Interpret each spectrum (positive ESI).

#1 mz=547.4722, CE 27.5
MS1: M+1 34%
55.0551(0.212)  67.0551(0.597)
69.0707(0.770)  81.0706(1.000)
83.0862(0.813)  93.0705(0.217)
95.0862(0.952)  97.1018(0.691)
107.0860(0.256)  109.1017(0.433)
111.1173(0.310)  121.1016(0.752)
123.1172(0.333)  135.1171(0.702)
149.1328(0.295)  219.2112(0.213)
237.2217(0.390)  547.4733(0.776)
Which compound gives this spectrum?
The ion is C35H63O4+. (p = 0.99). RT 1094 s.
Peak assignments: 55.0551 C4H7+ | 67.0551 C5H7+ | 69.0707 C5H9+ | 81.0706 C6H9+ | 83.0862 C6H11+ | 93.0705 C7H9+ | 95.0862 C7H11+ | 97.1018 C7H13+ | 107.0860 C8H11+ | 109.1017 C8H13+ | 111.1173 C8H15+ | 121.1016 C9H13+ | 123.1172 C9H15+ | 135.1171 C10H15+ | 149.1328 C11H17+ | 219.2112 C16H27+ | 237.2217 C16H29O+ | 547.4733 precursor

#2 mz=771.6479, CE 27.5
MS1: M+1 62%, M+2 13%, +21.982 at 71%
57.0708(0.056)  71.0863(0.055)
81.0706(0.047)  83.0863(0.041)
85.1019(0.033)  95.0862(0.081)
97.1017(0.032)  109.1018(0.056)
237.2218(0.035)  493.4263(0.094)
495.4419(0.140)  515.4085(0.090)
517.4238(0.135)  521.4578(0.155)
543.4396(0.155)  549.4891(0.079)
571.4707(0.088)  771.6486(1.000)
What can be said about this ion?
C47H88NaO6+; most likely C47H88O6 as [M+Na]+. No structure assigned. Class: Glycerolipids. (p = 0.96). RT 1095 s.
Peak assignments: 57.0708 C4H9+ | 71.0863 C5H11+ | 81.0706 C6H9+ | 83.0863 C6H11+ | 85.1019 C6H13+ | 95.0862 C7H11+ | 97.1017 C7H13+ | 109.1018 C8H13+ | 237.2218 C16H29O+ | 515.4085 C31H56NaO4+ | 517.4238 C31H58NaO4+ | 543.4396 C33H60NaO4+ | 571.4707 C35H64NaO4+ | 771.6486 precursor

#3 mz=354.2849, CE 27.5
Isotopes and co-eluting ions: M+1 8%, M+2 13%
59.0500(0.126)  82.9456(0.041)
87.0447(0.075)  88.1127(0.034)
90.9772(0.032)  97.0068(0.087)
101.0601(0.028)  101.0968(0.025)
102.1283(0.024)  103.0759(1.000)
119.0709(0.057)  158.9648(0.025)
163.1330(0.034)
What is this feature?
C17H40NO6+; most likely C17H36O6 as [M+NH4]+. No structure assigned. (p = 0.92). RT 1095 s.
Candidates for C17H36O6 [M+NH4]+, with the chance of each: CCCCOCCOCCOCOCCOCCOCCCC (0.24) | not listed (0.76)
Peak assignments: 59.0500 C3H7O+ | 87.0447 C4H7O2+ | 103.0759 C5H11O2+ | 119.0709 C5H11O3+

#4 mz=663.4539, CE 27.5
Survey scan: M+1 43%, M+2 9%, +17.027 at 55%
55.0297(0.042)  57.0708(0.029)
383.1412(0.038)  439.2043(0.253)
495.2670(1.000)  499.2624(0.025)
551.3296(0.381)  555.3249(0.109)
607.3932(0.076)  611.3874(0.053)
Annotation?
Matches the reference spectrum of Tris(2,4-di-tert-butylphenyl)phosphate. Formula C42H63O4P, ion [M+H]+, structure CC(C)(C)c1ccc(OP(=O)(Oc2ccc(C(C)(C)C)cc2C(C)(C)C)Oc2ccc(C(C)(C)C)cc2C(C)(C)C)c(C(C)(C)C)c1. RT 1095 s.
Peak assignments: 383.1412 C22H24O4P+ | 439.2043 C26H32O4P+ | 495.2670 C30H40O4P+ loss of C12H24 | 551.3296 C34H48O4P+ loss of C8H16 | 607.3932 C38H56O4P+ loss of C4H8

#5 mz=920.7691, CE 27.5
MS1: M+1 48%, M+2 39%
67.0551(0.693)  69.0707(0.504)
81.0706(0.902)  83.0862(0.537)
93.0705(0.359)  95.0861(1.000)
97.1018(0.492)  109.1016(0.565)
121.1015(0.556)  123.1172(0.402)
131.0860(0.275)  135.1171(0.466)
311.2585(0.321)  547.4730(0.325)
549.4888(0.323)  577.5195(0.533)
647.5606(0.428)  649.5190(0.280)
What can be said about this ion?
triacylglycerol; TG 56:8; C59H98O6; [M+NH4]+. RT 1096 s.
Peak assignments: 67.0551 C5H7+ | 69.0707 C5H9+ | 81.0706 C6H9+ | 83.0862 C6H11+ | 93.0705 C7H9+ | 95.0861 C7H11+ | 97.1018 C7H13+ | 109.1016 C8H13+ | 121.1015 C9H13+ | 123.1172 C9H15+ | 131.0860 C10H11+ | 135.1171 C10H15+ | 311.2585 C19H35O3+ | 547.4730 C35H63O4+ | 549.4888 C35H65O4+ | 577.5195 C37H69O4+ | 649.5190 C43H69O4+

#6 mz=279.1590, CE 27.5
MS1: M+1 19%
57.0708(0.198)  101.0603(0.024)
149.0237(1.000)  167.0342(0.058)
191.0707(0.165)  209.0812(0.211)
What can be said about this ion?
C16H23O4+; most likely C16H22O4 as [M+H]+. No structure assigned. (p = 0.96). RT 1097 s.
Candidates for C16H22O4 [M+H]+, with the chance of each: 2-O-pentan-2-yl 1-O-propyl benzene-1,2-dicarboxylate, CCCOC(=O)c1ccccc1C(=O)OC(C)CCC (0.06) | Dibutyl phthalate, CCCCOC(=O)c1ccccc1C(=O)OCCCC (0.04) | Diisobutyl phthalate, CC(C)COC(=O)c1ccccc1C(=O)OCC(C)C (0.03) | not listed (0.87)
Peak assignments: 57.0708 C4H9+ | 149.0237 C8H5O3+ loss of C8H18O | 167.0342 C8H7O4+ loss of C8H16 | 191.0707 C11H11O3+ loss of C5H12O | 209.0812 C11H13O4+ loss of C5H10

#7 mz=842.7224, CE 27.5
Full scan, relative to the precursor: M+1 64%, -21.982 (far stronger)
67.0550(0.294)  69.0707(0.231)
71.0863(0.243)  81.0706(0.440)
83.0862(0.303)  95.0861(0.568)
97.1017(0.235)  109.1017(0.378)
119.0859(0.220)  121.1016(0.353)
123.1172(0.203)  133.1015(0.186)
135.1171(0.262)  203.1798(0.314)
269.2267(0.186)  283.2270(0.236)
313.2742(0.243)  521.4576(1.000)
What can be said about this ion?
Tentative composition C53H96NO6+. RT 1097 s.
Peak assignments: 67.0550 C5H7+ | 69.0707 C5H9+ | 71.0863 C5H11+ | 81.0706 C6H9+ | 83.0862 C6H11+ | 95.0861 C7H11+ | 97.1017 C7H13+ | 109.1017 C8H13+ | 119.0859 C9H11+ | 121.1016 C9H13+ | 123.1172 C9H15+ | 133.1015 C10H13+ | 135.1171 C10H15+ | 203.1798 C15H23+ | 269.2267 C20H29+ | 283.2270 C17H31O3+ | 313.2742 C19H37O3+ | 521.4576 C33H61O4+

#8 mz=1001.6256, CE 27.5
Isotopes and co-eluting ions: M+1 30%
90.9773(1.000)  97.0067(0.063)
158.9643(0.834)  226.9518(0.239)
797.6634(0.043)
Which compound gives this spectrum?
Not annotated. RT 1098 s.

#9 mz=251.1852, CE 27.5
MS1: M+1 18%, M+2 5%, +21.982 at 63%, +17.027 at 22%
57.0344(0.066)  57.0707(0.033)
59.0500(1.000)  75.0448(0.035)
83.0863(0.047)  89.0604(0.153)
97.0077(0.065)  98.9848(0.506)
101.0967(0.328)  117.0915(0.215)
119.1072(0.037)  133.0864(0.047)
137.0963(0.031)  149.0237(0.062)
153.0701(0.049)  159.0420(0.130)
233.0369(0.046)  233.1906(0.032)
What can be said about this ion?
C12H27O5+; most likely C12H26O5 as [M+H]+. No structure assigned. (p = 0.98). RT 1100 s.
Candidates for C12H26O5 [M+H]+, with the chance of each: Tetrapropylene glycol, CC(O)COC(C)COC(C)COC(C)CO (0.31) | 1-[2-[2-(2-hydroxypropoxy)propoxy]propoxy]propan-2-ol, CC(O)COCC(C)OCC(C)OCC(C)O (0.06) | 3-[3-[3-(3-hydroxypropoxy)propoxy]propoxy]propan-1-ol, OCCCOCCCOCCCOCCCO (0.05) | CC(O)COC(C)COCC(C)OCC(C)O (0.03) | not listed (0.55)
Peak assignments: 57.0344 C3H5O+ loss of C9H22O4 | 59.0500 C3H7O+ loss of C9H20O4 | 83.0863 C6H11+ loss of C6H16O5 | 89.0604 C4H9O2+ loss of C8H18O3 | 101.0967 C6H13O+ loss of C6H14O4 | 117.0915 C6H13O2+ loss of C6H14O3 | 133.0864 C6H13O3+ loss of C6H14O2

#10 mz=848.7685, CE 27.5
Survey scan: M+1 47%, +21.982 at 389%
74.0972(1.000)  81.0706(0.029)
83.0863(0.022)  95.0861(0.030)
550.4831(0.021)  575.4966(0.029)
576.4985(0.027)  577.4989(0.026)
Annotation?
Unknown. RT 1103 s.

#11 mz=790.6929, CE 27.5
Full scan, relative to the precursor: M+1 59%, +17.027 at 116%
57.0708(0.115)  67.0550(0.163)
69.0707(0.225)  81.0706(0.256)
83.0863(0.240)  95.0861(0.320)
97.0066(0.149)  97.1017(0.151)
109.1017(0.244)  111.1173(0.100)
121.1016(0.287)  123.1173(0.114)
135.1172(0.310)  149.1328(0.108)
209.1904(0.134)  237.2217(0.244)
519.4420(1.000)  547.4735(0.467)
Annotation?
triacylglycerol; TG 46:3; C49H88O6; [M+NH4]+. Sum composition; the individual chains are not resolved. RT 1103 s.
Peak assignments: 57.0708 C4H9+ | 67.0550 C5H7+ | 69.0707 C5H9+ | 81.0706 C6H9+ | 83.0863 C6H11+ | 95.0861 C7H11+ | 97.1017 C7H13+ | 109.1017 C8H13+ | 111.1173 C8H15+ | 121.1016 C9H13+ | 123.1173 C9H15+ | 135.1172 C10H15+ | 149.1328 C11H17+ | 209.1904 C14H25O+ | 237.2217 C16H29O+ | 519.4420 C33H59O4+ | 547.4735 C35H63O4+

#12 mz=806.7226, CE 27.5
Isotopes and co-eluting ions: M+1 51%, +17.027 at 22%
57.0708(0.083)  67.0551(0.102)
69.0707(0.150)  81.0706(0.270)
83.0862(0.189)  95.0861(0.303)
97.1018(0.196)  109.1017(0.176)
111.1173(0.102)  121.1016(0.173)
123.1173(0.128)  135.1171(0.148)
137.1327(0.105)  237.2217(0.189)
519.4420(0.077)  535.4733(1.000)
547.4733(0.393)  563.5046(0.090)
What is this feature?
Level 3: TG 47:2 | C50H92O6 | [M+NH4]+. Only the total of carbons and double bonds is known. RT 1105 s.
Peak assignments: 57.0708 C4H9+ | 67.0551 C5H7+ | 69.0707 C5H9+ | 81.0706 C6H9+ | 83.0862 C6H11+ | 95.0861 C7H11+ | 97.1018 C7H13+ | 109.1017 C8H13+ | 111.1173 C8H15+ | 121.1016 C9H13+ | 123.1173 C9H15+ | 135.1171 C10H15+ | 137.1327 C10H17+ | 237.2217 C16H29O+ | 519.4420 C33H59O4+ | 535.4733 C34H63O4+ | 547.4733 C35H63O4+ | 563.5046 C36H67O4+

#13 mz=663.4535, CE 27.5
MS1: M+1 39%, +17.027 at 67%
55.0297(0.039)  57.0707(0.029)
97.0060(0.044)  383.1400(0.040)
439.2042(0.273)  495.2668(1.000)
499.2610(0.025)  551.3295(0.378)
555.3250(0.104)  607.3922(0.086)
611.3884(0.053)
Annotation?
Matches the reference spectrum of Tris(2,4-di-tert-butylphenyl)phosphate. Formula C42H63O4P, ion [M+H]+, structure CC(C)(C)c1ccc(OP(=O)(Oc2ccc(C(C)(C)C)cc2C(C)(C)C)Oc2ccc(C(C)(C)C)cc2C(C)(C)C)c(C(C)(C)C)c1. RT 1106 s.
Peak assignments: 439.2042 C26H32O4P+ | 495.2668 C30H40O4P+ loss of C12H24 | 551.3295 C34H48O4P+ loss of C8H16 | 607.3922 C38H56O4P+ loss of C4H8

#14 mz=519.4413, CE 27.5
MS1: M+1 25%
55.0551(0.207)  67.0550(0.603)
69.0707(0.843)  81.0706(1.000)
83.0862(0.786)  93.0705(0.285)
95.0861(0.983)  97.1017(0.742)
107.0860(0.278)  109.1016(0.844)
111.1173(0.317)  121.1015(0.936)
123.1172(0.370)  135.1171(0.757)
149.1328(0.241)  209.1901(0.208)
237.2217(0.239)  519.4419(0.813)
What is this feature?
The ion is C33H59O4+. (p = 0.93). RT 1106 s.
Peak assignments: 55.0551 C4H7+ | 67.0550 C5H7+ | 69.0707 C5H9+ | 81.0706 C6H9+ | 83.0862 C6H11+ | 93.0705 C7H9+ | 95.0861 C7H11+ | 97.1017 C7H13+ | 107.0860 C8H11+ | 109.1016 C8H13+ | 111.1173 C8H15+ | 121.1015 C9H13+ | 123.1172 C9H15+ | 135.1171 C10H15+ | 149.1328 C11H17+ | 209.1901 C14H25O+ | 237.2217 C16H29O+ | 519.4419 precursor

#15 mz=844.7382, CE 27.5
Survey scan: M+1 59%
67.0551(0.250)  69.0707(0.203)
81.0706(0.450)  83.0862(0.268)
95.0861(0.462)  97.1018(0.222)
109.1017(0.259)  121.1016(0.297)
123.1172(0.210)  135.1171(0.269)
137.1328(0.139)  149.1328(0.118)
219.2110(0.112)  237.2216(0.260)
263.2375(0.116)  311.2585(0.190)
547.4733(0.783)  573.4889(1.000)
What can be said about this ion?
[M+NH4]+ of TG 50:4, C53H94O6 (rule-based lipid annotation). RT 1107 s.
Peak assignments: 67.0551 C5H7+ | 69.0707 C5H9+ | 81.0706 C6H9+ | 83.0862 C6H11+ | 95.0861 C7H11+ | 97.1018 C7H13+ | 109.1017 C8H13+ | 121.1016 C9H13+ | 123.1172 C9H15+ | 135.1171 C10H15+ | 137.1328 C10H17+ | 149.1328 C11H17+ | 219.2110 C16H27+ | 237.2216 C16H29O+ | 263.2375 C18H31O+ | 311.2585 C19H35O3+ | 547.4733 C35H63O4+ | 573.4889 C37H65O4+

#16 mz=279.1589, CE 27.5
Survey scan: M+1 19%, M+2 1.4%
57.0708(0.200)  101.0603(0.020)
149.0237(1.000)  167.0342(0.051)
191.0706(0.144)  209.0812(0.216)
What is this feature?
C16H23O4+; most likely C16H22O4 as [M+H]+. No structure assigned. (p = 0.96). RT 1108 s.
Candidates for C16H22O4 [M+H]+, with the chance of each: 2-O-pentan-2-yl 1-O-propyl benzene-1,2-dicarboxylate, CCCOC(=O)c1ccccc1C(=O)OC(C)CCC (0.06) | Dibutyl phthalate, CCCCOC(=O)c1ccccc1C(=O)OCCCC (0.04) | Diisobutyl phthalate, CC(C)COC(=O)c1ccccc1C(=O)OCC(C)C (0.03) | not listed (0.87)
Peak assignments: 57.0708 C4H9+ | 149.0237 C8H5O3+ loss of C8H18O | 167.0342 C8H7O4+ loss of C8H16 | 191.0706 C11H11O3+ loss of C5H12O | 209.0812 C11H13O4+ loss of C5H10

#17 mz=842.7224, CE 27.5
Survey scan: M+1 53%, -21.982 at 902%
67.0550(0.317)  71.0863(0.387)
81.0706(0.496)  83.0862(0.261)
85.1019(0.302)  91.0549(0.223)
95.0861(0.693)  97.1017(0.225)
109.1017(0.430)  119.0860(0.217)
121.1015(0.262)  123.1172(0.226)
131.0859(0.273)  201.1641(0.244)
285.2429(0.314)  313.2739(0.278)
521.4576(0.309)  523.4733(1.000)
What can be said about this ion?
C53H96NO6+; most likely C53H92O6 as [M+NH4]+. No structure assigned. (p = 0.97). RT 1108 s.
Peak assignments: 67.0550 C5H7+ | 71.0863 C5H11+ | 81.0706 C6H9+ | 83.0862 C6H11+ | 85.1019 C6H13+ | 91.0549 C7H7+ | 95.0861 C7H11+ | 97.1017 C7H13+ | 109.1017 C8H13+ | 119.0860 C9H11+ | 121.1015 C9H13+ | 123.1172 C9H15+ | 131.0859 C10H11+ | 201.1641 C15H21+ | 285.2429 C17H33O3+ | 313.2739 C19H37O3+ | 521.4576 C33H61O4+ | 523.4733 C33H63O4+

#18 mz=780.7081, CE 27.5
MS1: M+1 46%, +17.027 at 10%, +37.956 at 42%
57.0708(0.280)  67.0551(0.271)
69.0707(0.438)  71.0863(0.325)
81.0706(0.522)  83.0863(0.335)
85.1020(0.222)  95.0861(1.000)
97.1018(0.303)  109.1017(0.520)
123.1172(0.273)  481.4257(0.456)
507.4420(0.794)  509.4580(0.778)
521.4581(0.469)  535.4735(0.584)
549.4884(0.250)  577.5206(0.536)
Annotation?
Level 3: TG 45:1 | C48H90O6 | [M+NH4]+. RT 1109 s.
Peak assignments: 57.0708 C4H9+ | 67.0551 C5H7+ | 69.0707 C5H9+ | 71.0863 C5H11+ | 81.0706 C6H9+ | 83.0863 C6H11+ | 85.1020 C6H13+ | 95.0861 C7H11+ | 97.1018 C7H13+ | 109.1017 C8H13+ | 123.1172 C9H15+ | 481.4257 C30H57O4+ | 507.4420 C32H59O4+ | 509.4580 C32H61O4+ | 521.4581 C33H61O4+ | 535.4735 C34H63O4+ | 549.4884 C35H65O4+ | 577.5206 C37H69O4+

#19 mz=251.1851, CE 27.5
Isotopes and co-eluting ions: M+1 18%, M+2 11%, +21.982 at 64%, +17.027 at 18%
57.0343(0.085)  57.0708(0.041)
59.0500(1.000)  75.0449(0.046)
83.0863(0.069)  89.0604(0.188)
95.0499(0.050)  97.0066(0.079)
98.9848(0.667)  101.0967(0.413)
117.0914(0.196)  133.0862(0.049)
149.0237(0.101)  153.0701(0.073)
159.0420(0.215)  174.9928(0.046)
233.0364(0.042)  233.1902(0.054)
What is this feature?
C12H27O5+; most likely C12H26O5 as [M+H]+. No structure assigned. (p = 0.98). RT 1111 s.
Candidates for C12H26O5 [M+H]+, with the chance of each: Tetrapropylene glycol, CC(O)COC(C)COC(C)COC(C)CO (0.31) | 1-[2-[2-(2-hydroxypropoxy)propoxy]propoxy]propan-2-ol, CC(O)COCC(C)OCC(C)OCC(C)O (0.06) | 3-[3-[3-(3-hydroxypropoxy)propoxy]propoxy]propan-1-ol, OCCCOCCCOCCCOCCCO (0.05) | CC(O)COC(C)COCC(C)OCC(C)O (0.03) | not listed (0.55)
Peak assignments: 57.0343 C3H5O+ loss of C9H22O4 | 57.0708 C4H9+ loss of C8H18O5 | 59.0500 C3H7O+ loss of C9H20O4 | 75.0449 C3H7O2+ loss of C9H20O3 | 83.0863 C6H11+ loss of C6H16O5 | 89.0604 C4H9O2+ loss of C8H18O3 | 95.0499 C6H7O+ loss of C6H20O4 | 101.0967 C6H13O+ loss of C6H14O4 | 117.0914 C6H13O2+ loss of C6H14O3 | 133.0862 C6H13O3+ loss of C6H14O2

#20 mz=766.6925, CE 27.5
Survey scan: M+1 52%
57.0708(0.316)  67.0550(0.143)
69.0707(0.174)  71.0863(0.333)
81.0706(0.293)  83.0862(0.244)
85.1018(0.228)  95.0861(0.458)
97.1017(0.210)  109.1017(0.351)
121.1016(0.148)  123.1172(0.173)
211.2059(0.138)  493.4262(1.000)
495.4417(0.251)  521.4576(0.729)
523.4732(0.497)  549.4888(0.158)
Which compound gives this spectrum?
triacylglycerol; TG 44:1; C47H88O6; [M+NH4]+. RT 1113 s.
Peak assignments: 57.0708 C4H9+ | 67.0550 C5H7+ | 69.0707 C5H9+ | 71.0863 C5H11+ | 81.0706 C6H9+ | 83.0862 C6H11+ | 85.1018 C6H13+ | 95.0861 C7H11+ | 97.1017 C7H13+ | 109.1017 C8H13+ | 121.1016 C9H13+ | 123.1172 C9H15+ | 211.2059 C14H27O+ | 493.4262 C31H57O4+ | 495.4417 C31H59O4+ | 521.4576 C33H61O4+ | 523.4732 C33H63O4+ | 549.4888 C35H65O4+

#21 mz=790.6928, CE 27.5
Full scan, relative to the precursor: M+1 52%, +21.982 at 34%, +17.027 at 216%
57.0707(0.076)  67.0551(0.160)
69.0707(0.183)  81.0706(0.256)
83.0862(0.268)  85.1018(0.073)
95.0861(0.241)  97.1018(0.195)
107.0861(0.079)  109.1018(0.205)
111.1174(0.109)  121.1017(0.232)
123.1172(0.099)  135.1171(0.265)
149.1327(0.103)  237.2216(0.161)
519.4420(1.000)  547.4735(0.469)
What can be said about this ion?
Lipid: TG 46:3 (C49H88O6, [M+NH4]+). RT 1115 s.
Peak assignments: 57.0707 C4H9+ | 67.0551 C5H7+ | 69.0707 C5H9+ | 81.0706 C6H9+ | 83.0862 C6H11+ | 85.1018 C6H13+ | 95.0861 C7H11+ | 97.1018 C7H13+ | 107.0861 C8H11+ | 109.1018 C8H13+ | 111.1174 C8H15+ | 121.1017 C9H13+ | 123.1172 C9H15+ | 135.1171 C10H15+ | 149.1327 C11H17+ | 237.2216 C16H29O+ | 519.4420 C33H59O4+ | 547.4735 C35H63O4+

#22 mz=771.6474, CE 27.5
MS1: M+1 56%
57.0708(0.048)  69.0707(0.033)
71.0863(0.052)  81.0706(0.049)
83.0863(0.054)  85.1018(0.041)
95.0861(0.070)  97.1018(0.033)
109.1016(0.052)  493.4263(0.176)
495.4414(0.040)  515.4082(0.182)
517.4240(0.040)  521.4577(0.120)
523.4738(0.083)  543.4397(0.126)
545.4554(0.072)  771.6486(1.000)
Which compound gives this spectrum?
C47H88NaO6+; most likely C47H88O6 as [M+Na]+. No structure assigned. (p = 0.95). RT 1116 s.
Peak assignments: 57.0708 C4H9+ | 69.0707 C5H9+ | 71.0863 C5H11+ | 81.0706 C6H9+ | 83.0863 C6H11+ | 85.1018 C6H13+ | 95.0861 C7H11+ | 97.1018 C7H13+ | 109.1016 C8H13+ | 515.4082 C31H56NaO4+ | 517.4240 C31H58NaO4+ | 543.4397 C33H60NaO4+ | 545.4554 C33H62NaO4+ | 771.6486 precursor

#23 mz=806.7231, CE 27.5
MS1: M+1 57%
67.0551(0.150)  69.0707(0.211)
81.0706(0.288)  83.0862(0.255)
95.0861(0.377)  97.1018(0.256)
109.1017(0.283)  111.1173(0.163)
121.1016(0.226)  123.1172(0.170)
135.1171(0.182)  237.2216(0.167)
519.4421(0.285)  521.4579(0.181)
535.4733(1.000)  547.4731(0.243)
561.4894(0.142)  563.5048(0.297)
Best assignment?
Lipid: TG 47:2 (C50H92O6, [M+NH4]+). RT 1116 s.
Peak assignments: 67.0551 C5H7+ | 69.0707 C5H9+ | 81.0706 C6H9+ | 83.0862 C6H11+ | 95.0861 C7H11+ | 97.1018 C7H13+ | 109.1017 C8H13+ | 111.1173 C8H15+ | 121.1016 C9H13+ | 123.1172 C9H15+ | 135.1171 C10H15+ | 237.2216 C16H29O+ | 519.4421 C33H59O4+ | 521.4579 C33H61O4+ | 535.4733 C34H63O4+ | 547.4731 C35H63O4+ | 561.4894 C36H65O4+ | 563.5048 C36H67O4+

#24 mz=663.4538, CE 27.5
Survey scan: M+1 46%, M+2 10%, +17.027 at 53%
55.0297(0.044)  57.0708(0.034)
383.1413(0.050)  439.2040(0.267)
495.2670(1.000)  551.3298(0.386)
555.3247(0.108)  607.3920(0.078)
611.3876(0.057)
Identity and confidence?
Level 2: Tris(2,4-di-tert-butylphenyl)phosphate | C42H63O4P | [M+H]+ | CC(C)(C)c1ccc(OP(=O)(Oc2ccc(C(C)(C)C)cc2C(C)(C)C)Oc2ccc(C(C)(C)C)cc2C(C)(C)C)c(C(C)(C)C)c1. RT 1117 s.
Peak assignments: 383.1413 C22H24O4P+ | 439.2040 C26H32O4P+ | 495.2670 C30H40O4P+ loss of C12H24 | 551.3298 C34H48O4P+ loss of C8H16 | 607.3920 C38H56O4P+ loss of C4H8

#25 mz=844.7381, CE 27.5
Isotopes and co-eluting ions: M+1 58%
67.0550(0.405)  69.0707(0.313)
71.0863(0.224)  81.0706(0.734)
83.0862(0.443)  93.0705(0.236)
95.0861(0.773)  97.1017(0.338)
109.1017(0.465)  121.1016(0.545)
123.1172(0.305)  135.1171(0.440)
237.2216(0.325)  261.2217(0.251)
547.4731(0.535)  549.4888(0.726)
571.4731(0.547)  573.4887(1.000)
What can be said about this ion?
triacylglycerol; TG 50:4; C53H94O6; [M+NH4]+. RT 1118 s.
Peak assignments: 67.0550 C5H7+ | 69.0707 C5H9+ | 71.0863 C5H11+ | 81.0706 C6H9+ | 83.0862 C6H11+ | 93.0705 C7H9+ | 95.0861 C7H11+ | 97.1017 C7H13+ | 109.1017 C8H13+ | 121.1016 C9H13+ | 123.1172 C9H15+ | 135.1171 C10H15+ | 237.2216 C16H29O+ | 261.2217 C18H29O+ | 547.4731 C35H63O4+ | 549.4888 C35H65O4+ | 571.4731 C37H63O4+ | 573.4887 C37H65O4+

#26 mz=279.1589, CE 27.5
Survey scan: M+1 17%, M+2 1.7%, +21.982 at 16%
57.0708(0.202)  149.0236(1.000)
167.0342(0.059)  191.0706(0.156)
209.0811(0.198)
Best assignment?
C16H23O4+; most likely C16H22O4 as [M+H]+. No structure assigned. Class: Benzene and substituted derivatives. (p = 0.96). RT 1118 s.
Candidates for C16H22O4 [M+H]+, with the chance of each: 2-O-pentan-2-yl 1-O-propyl benzene-1,2-dicarboxylate, CCCOC(=O)c1ccccc1C(=O)OC(C)CCC (0.06) | Dibutyl phthalate, CCCCOC(=O)c1ccccc1C(=O)OCCCC (0.04) | Diisobutyl phthalate, CC(C)COC(=O)c1ccccc1C(=O)OCC(C)C (0.03) | not listed (0.87)
Peak assignments: 57.0708 C4H9+ | 149.0236 C8H5O3+ loss of C8H18O | 167.0342 C8H7O4+ loss of C8H16 | 191.0706 C11H11O3+ loss of C5H12O | 209.0811 C11H13O4+ loss of C5H10

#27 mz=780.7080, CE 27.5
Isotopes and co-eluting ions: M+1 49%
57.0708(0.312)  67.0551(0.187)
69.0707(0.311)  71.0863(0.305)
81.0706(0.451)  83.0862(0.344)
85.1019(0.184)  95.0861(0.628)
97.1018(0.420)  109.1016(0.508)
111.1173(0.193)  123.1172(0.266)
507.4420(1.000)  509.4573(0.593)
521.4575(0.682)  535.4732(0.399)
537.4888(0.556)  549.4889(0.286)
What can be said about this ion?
Lipid: TG 45:1 (C48H90O6, [M+NH4]+). RT 1119 s.
Peak assignments: 57.0708 C4H9+ | 67.0551 C5H7+ | 69.0707 C5H9+ | 71.0863 C5H11+ | 81.0706 C6H9+ | 83.0862 C6H11+ | 85.1019 C6H13+ | 95.0861 C7H11+ | 97.1018 C7H13+ | 109.1016 C8H13+ | 111.1173 C8H15+ | 123.1172 C9H15+ | 507.4420 C32H59O4+ | 509.4573 C32H61O4+ | 521.4575 C33H61O4+ | 535.4732 C34H63O4+ | 537.4888 C34H65O4+ | 549.4889 C35H65O4+

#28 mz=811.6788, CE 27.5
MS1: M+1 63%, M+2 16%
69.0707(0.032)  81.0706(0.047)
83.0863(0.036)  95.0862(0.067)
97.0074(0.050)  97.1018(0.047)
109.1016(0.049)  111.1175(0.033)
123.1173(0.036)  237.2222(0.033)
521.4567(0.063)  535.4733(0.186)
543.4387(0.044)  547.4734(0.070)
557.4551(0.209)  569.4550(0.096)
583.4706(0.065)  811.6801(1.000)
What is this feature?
C50H92NaO6+; most likely C50H92O6 as [M+Na]+. No structure assigned. (p = 0.94). RT 1120 s.
Peak assignments: 69.0707 C5H9+ | 81.0706 C6H9+ | 83.0863 C6H11+ | 95.0862 C7H11+ | 97.1018 C7H13+ | 109.1016 C8H13+ | 111.1175 C8H15+ | 123.1173 C9H15+ | 237.2222 C16H29O+ | 543.4387 C33H60NaO4+ | 557.4551 C34H62NaO4+ | 569.4550 C35H62NaO4+ | 583.4706 C36H64NaO4+ | 811.6801 precursor

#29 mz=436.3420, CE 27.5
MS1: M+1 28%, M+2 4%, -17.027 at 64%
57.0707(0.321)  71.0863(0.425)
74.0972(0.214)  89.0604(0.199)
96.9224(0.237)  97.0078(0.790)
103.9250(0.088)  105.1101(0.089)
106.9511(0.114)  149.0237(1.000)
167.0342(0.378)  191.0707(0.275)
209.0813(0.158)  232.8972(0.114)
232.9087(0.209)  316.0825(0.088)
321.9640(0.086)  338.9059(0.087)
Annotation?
The ion is C26H46NO4+. (p = 1.00). RT 1120 s.
Peak assignments: 57.0707 C4H9+ | 71.0863 C5H11+ | 149.0237 C8H5O3+ | 167.0342 C8H7O4+ | 191.0707 C11H11O3+ | 209.0813 C11H13O4+

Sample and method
Organism or sample type: Homo sapiens
Instrument: Thermo Q Exactive Orbitrap
Sample metadata: time: day 12; strain: TERT-hWA; material: Adipocyte spheroids; treatment: adipogenic differentiation cocktail; method: hexane phase; reversed phase C18; positive mode; extract: hexane phase
Title: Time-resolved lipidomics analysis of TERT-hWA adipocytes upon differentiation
